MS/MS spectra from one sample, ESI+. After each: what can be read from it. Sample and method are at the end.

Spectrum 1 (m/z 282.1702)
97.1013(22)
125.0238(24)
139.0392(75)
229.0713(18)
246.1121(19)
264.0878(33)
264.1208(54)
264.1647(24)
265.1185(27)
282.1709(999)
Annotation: Ion formula C15H24NO4+; adduct and structure open. (p = 0.91). Elutes at 65 s.
Annotated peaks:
  97.1013 C7H13+
  125.0238 C6H5O3+
  139.0392 C7H7O3+
  282.1709 C15H24NO4+ precursor

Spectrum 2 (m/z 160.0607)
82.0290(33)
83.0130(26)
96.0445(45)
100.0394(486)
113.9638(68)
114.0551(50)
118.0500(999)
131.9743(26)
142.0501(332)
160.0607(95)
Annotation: C6H10NO4+; most likely C6H9NO4 as [M+H]+. No structure assigned. (p = 0.89). Elutes at 53 s.
Annotated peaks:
  96.0445 C5H6NO+
  100.0394 C4H6NO2+
  114.0551 C5H8NO2+
  118.0500 C4H8NO3+
  142.0501 C6H8NO3+
  160.0607 C6H10NO4+ precursor

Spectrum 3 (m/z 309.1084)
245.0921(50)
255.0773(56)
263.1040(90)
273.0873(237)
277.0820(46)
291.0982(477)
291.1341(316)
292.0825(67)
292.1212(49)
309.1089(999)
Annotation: Ion formula C14H17N2O6+; adduct and structure open. (p = 1.00). Elutes at 86 s.
Annotated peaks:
  245.0921 C13H13N2O3+
  255.0773 C14H11N2O3+
  273.0873 C14H13N2O4+
  277.0820 C13H13N2O5+
  291.0982 C14H15N2O5+
  292.0825 C14H14NO6+
  309.1089 C14H17N2O6+ precursor

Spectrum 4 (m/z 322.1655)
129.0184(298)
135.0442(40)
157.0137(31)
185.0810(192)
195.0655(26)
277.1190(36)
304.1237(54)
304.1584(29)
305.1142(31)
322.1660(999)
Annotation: Tentative composition C17H24NO5+. (p = 0.75). Elutes at 74 s.
Annotated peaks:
  129.0184 C5H5O4+
  135.0442 C8H7O2+
  157.0137 C6H5O5+
  185.0810 C9H13O4+
  195.0655 C10H11O4+
  322.1660 C17H24NO5+ precursor

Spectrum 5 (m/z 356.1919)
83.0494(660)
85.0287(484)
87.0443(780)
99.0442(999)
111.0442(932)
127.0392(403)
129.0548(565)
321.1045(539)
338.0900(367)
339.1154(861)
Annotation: C14H30NO9+; most likely C14H26O9 as [M+NH4]+. No structure assigned. (p = 0.90). Elutes at 72 s.
Annotated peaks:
  83.0494 C5H7O+
  85.0287 C4H5O2+
  87.0443 C4H7O2+
  99.0442 C5H7O2+
  111.0442 C6H7O2+
  127.0392 C6H7O3+
  129.0548 C6H9O3+

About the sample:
Source given for the study: environmental samples
Mass spectrometer: Q Exactive
Study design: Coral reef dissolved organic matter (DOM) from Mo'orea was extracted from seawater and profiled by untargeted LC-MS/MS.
Material: seawater DOM (PPL extract)
Method: Q Exactive LC-MS/MS, PPL extract
Setting: coral reef, Mo'orea
Dataset: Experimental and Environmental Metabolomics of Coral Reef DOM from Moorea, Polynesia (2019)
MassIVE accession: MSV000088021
